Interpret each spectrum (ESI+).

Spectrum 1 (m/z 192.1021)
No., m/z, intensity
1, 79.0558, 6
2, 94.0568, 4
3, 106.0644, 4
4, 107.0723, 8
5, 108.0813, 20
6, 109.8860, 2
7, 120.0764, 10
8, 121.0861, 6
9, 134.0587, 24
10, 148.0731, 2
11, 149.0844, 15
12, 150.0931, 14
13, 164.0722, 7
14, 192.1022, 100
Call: The ion is C11H14NO2+. Estimated probability 0.99. Retention 2.5 min.

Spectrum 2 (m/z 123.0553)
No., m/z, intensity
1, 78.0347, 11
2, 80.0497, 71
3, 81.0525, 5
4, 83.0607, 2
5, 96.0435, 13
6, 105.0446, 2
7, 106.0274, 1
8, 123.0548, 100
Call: Peaks explained: 96.0435 C5H6NO+, 80.0497 C5H6N+. The ion is C6H7N2O+. Class: Pyridines and derivatives. Estimated probability 1.00. Retention 2.5 min.

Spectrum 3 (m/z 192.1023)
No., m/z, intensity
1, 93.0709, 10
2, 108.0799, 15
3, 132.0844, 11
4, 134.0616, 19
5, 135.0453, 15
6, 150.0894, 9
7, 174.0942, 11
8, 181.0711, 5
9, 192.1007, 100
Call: Assigned ions: 134.0616 C8H8NO+, 108.0799 C7H10N+. The ion is C11H14NO2+. Estimated probability 1.00. Retention 2.5 min.

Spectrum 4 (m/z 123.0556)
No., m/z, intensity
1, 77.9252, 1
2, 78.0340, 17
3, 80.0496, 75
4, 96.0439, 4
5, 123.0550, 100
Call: Peaks explained: 96.0439 C5H6NO+, 80.0496 C5H6N+, 78.0340 C5H4N+. The ion is C6H7N2O+. Class: Pyridines and derivatives. Estimated probability 1.00. Retention 2.5 min.

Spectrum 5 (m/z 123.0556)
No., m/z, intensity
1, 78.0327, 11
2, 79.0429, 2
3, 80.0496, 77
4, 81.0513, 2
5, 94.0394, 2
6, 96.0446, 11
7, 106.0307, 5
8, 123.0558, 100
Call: Nicotinamide, NC(=O)c1cccnc1; C6H6N2O, [M+H]+. No standard was run. Class: Pyridines and derivatives. Estimated probability 0.90. Retention 2.6 min.
Structure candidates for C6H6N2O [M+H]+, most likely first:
  Nicotinamide, NC(=O)c1cccnc1, p=90%
  not listed, p=10%

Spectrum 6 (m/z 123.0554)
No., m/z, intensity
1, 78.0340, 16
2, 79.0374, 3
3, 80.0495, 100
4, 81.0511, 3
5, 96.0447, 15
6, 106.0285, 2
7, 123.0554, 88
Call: Nicotinamide, NC(=O)c1cccnc1; C6H6N2O, [M+H]+. No standard was run. Class: Pyridines and derivatives. Estimated probability 0.91. Retention 2.6 min.
Structure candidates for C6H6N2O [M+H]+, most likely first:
  Nicotinamide, NC(=O)c1cccnc1, p=91%
  not listed, p=9%

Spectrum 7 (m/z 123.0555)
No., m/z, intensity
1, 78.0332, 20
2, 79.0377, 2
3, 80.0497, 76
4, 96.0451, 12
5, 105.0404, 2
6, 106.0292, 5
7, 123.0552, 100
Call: Nicotinamide, NC(=O)c1cccnc1; C6H6N2O, [M+H]+. No standard was run. Class: Pyridines and derivatives. Estimated probability 0.91. Retention 2.6 min.
Structure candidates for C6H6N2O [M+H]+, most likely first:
  Nicotinamide, NC(=O)c1cccnc1, p=91%
  not listed, p=9%

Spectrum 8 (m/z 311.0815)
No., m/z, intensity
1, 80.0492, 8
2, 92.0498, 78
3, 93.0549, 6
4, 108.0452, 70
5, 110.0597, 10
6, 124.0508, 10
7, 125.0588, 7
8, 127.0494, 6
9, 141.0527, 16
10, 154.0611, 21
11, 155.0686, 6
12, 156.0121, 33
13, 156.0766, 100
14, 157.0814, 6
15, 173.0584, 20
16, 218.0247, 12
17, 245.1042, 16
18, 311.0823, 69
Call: [M+H]+ of Sulfadimethoxine (C12H14N4O4S); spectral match. COc1cc(NS(=O)(=O)c2ccc(N)cc2)nc(OC)n1. Belongs to Benzenoids > Benzene and substituted derivatives. Retention 2.6 min.

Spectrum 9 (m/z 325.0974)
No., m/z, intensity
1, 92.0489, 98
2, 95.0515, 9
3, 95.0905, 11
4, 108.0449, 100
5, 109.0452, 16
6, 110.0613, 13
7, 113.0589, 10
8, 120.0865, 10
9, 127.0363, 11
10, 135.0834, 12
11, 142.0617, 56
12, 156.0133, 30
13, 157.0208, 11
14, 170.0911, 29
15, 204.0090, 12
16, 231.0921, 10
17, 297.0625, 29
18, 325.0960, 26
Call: The ion is C13H17N4O4S+. Class: Benzene and substituted derivatives. Estimated probability 1.00. Retention 2.8 min.

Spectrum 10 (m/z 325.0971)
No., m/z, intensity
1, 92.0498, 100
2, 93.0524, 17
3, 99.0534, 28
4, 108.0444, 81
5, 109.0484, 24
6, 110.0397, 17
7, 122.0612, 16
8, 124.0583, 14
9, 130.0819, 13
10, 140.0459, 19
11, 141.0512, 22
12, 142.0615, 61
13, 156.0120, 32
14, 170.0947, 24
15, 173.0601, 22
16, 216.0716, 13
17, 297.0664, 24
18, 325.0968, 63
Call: C13H17N4O4S+; most likely C13H16N4O4S as [M+H]+. No structure assigned. Class: Benzene and substituted derivatives. Estimated probability 0.91. Retention 2.8 min.
Structure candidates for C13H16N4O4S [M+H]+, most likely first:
  CCOc1cc(NS(=O)(=O)c2ccc(N)cc2)nc(OC)n1 (in silico), p=15%
  CCOc1nc(NS(=O)(=O)c2ccc(N)cc2)cc(OC)n1 (in silico), p=5%
  not listed, p=80%

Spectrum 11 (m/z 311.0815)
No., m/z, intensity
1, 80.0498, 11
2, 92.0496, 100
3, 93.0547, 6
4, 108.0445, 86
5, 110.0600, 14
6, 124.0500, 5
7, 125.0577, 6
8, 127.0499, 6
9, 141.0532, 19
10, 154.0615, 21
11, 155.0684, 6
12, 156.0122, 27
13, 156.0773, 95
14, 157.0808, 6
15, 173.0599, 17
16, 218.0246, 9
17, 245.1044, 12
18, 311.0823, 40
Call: Main product ions: 156.0773 C6H10N3O2+, 92.0496 C6H6N+. [M+H]+ of Sulfadimethoxine (C12H14N4O4S); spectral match. COc1cc(NS(=O)(=O)c2ccc(N)cc2)nc(OC)n1. Belongs to Benzenoids > Benzene and substituted derivatives. Retention 2.8 min.

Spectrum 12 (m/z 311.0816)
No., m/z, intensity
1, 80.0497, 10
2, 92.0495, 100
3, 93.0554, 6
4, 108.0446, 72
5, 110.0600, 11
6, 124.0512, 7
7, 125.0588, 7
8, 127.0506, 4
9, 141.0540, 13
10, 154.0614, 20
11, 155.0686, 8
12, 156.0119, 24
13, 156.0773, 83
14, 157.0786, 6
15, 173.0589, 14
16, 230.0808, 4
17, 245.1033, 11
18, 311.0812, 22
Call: Putatively Sulfadimethoxine (C12H14N4O4S, [M+H]+): COc1cc(NS(=O)(=O)c2ccc(N)cc2)nc(OC)n1. (Benzenoids / Benzene and substituted derivatives). Retention 2.9 min.

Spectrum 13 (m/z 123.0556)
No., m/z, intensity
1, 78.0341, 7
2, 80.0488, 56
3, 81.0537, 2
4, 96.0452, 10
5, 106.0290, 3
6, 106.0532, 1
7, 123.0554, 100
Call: Nicotinamide, NC(=O)c1cccnc1; C6H6N2O, [M+H]+. No standard was run. Class: Pyridines and derivatives. Estimated probability 0.91. Retention 2.9 min.
Structure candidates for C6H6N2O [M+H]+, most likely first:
  Nicotinamide, NC(=O)c1cccnc1, p=91%
  not listed, p=9%

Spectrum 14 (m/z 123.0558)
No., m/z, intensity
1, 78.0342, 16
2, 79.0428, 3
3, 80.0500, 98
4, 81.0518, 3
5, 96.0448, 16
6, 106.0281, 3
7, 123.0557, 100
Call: Nicotinamide, NC(=O)c1cccnc1; C6H6N2O, [M+H]+. No standard was run. Class: Pyridines and derivatives. Estimated probability 0.91. Retention 2.9 min.
Structure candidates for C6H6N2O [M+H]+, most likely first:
  Nicotinamide, NC(=O)c1cccnc1, p=91%
  not listed, p=9%

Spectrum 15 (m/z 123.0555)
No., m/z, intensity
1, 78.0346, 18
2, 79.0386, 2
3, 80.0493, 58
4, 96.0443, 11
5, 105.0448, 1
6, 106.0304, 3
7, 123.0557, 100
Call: Main product ions: 96.0443 C5H6NO+, 80.0493 C5H6N+, 78.0346 C5H4N+. Nicotinamide, NC(=O)c1cccnc1; C6H6N2O, [M+H]+. No standard was run. Class: Pyridines and derivatives. Estimated probability 0.91. Retention 2.9 min.
Structure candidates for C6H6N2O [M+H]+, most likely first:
  Nicotinamide, NC(=O)c1cccnc1, p=91%
  not listed, p=9%

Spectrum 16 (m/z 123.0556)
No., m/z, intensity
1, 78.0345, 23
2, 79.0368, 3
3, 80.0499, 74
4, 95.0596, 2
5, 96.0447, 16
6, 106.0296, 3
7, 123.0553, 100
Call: Fragments: 80.0499 C5H6N+, 78.0345 C5H4N+. Nicotinamide, NC(=O)c1cccnc1; C6H6N2O, [M+H]+. No standard was run. Class: Pyridines and derivatives. Estimated probability 0.91. Retention 2.9 min.
Structure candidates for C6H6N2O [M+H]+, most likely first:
  Nicotinamide, NC(=O)c1cccnc1, p=91%
  not listed, p=9%

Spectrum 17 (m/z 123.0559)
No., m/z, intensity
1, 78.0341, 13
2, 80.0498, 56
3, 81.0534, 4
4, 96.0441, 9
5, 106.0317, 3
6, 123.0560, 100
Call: Nicotinamide, NC(=O)c1cccnc1; C6H6N2O, [M+H]+. No standard was run. Class: Pyridines and derivatives. Estimated probability 0.90. Retention 3.0 min.
Structure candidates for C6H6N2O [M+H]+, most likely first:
  Nicotinamide, NC(=O)c1cccnc1, p=90%
  not listed, p=10%

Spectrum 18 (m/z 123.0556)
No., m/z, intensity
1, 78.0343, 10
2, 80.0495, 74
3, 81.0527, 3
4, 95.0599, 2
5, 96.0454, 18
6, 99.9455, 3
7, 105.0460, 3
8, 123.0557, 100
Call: Nicotinamide, NC(=O)c1cccnc1; C6H6N2O, [M+H]+. No standard was run. Class: Pyridines and derivatives. Estimated probability 0.90. Retention 3.0 min.
Structure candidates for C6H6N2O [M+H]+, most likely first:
  Nicotinamide, NC(=O)c1cccnc1, p=90%
  not listed, p=10%

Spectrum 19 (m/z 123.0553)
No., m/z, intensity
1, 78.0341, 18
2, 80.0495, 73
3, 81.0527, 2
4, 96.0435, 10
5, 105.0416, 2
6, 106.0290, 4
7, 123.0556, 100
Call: Main product ions: 106.0290 C6H4NO+, 96.0435 C5H6NO+, 80.0495 C5H6N+, 78.0341 C5H4N+. The ion is C6H7N2O+. Class: Pyridines and derivatives. Estimated probability 1.00. Retention 3.0 min.

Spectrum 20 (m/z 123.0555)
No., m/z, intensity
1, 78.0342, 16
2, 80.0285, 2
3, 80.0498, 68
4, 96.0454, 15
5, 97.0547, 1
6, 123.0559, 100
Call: Nicotinamide, NC(=O)c1cccnc1; C6H6N2O, [M+H]+. No standard was run. Class: Pyridines and derivatives. Estimated probability 0.90. Retention 3.1 min.
Structure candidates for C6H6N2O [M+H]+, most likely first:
  Nicotinamide, NC(=O)c1cccnc1, p=90%
  not listed, p=10%

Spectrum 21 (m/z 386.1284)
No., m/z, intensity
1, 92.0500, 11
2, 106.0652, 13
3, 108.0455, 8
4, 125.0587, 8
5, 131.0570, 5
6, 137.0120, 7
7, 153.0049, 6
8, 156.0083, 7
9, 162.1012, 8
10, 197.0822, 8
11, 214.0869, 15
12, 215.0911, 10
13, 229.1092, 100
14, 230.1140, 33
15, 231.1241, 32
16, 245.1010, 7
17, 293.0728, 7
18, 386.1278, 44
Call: Main product ions: 231.1241 C12H15N4O+, 229.1092 C12H13N4O+. C18H20N5O3S+; most likely C18H19N5O3S as [M+H]+. No structure assigned. Estimated probability 0.96. Retention 3.1 min.
Structure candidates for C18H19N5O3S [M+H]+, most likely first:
  COc1cc(NS(=O)(=O)c2ccc(N)cc2)nc(N(C)c2ccccc2)n1 (in silico), p=10%
  not listed, p=90%

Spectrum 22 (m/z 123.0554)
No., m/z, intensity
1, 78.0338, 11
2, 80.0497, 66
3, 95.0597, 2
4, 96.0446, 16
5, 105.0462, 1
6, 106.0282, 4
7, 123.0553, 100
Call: Assigned ions: 106.0282 C6H4NO+, 96.0446 C5H6NO+, 80.0497 C5H6N+, 78.0338 C5H4N+. The ion is C6H7N2O+. Class: Pyridines and derivatives. Estimated probability 1.00. Retention 3.1 min.

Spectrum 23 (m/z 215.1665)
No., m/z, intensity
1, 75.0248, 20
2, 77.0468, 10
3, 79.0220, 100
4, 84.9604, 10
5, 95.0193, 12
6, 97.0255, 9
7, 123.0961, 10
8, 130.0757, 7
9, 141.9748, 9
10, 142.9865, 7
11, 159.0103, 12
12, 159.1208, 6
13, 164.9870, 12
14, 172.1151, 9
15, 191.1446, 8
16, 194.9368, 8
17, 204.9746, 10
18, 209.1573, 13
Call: No confident match or formula. Retention 3.1 min.

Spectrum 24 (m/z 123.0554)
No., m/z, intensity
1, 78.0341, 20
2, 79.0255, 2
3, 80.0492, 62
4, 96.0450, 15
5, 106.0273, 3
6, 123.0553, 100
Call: Main product ions: 106.0273 C6H4NO+, 96.0450 C5H6NO+, 80.0492 C5H6N+, 78.0341 C5H4N+. The ion is C6H7N2O+. Class: Pyridines and derivatives. Estimated probability 1.00. Retention 3.1 min.

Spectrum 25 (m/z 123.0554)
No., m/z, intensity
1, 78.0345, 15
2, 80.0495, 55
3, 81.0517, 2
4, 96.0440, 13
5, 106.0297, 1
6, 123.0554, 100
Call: Fragment formulas: 80.0495 C5H6N+, 78.0345 C5H4N+. The ion is C6H7N2O+. Class: Pyridines and derivatives. Estimated probability 1.00. Retention 3.1 min.

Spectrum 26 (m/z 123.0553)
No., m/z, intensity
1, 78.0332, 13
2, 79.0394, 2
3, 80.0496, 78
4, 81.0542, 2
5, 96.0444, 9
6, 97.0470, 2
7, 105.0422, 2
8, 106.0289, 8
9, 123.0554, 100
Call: Assigned ions: 106.0289 C6H4NO+, 96.0444 C5H6NO+, 80.0496 C5H6N+, 78.0332 C5H4N+. The ion is C6H7N2O+. Class: Pyridines and derivatives. Estimated probability 1.00. Retention 3.1 min.

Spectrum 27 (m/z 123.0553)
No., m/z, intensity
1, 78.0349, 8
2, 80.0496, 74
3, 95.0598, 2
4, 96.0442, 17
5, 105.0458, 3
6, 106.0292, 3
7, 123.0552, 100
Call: Main product ions: 105.0458 C6H5N2+, 96.0442 C5H6NO+, 80.0496 C5H6N+, 78.0349 C5H4N+. The ion is C6H7N2O+. Class: Pyridines and derivatives. Estimated probability 1.00. Retention 3.2 min.

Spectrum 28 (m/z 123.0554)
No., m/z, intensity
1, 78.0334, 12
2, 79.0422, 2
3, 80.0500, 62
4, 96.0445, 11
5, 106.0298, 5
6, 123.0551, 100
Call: The ion is C6H7N2O+. Class: Pyridines and derivatives. Estimated probability 1.00. Retention 3.2 min.

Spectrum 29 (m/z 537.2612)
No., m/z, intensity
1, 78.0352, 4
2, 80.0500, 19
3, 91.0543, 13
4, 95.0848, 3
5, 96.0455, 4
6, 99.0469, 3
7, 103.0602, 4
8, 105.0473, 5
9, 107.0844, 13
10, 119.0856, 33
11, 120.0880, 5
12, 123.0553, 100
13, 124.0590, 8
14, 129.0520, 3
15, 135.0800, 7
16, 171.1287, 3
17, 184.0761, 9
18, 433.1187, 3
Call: Unknown. Retention 3.2 min.

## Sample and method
Instrument: maXis
This injection: run type: blank
Study: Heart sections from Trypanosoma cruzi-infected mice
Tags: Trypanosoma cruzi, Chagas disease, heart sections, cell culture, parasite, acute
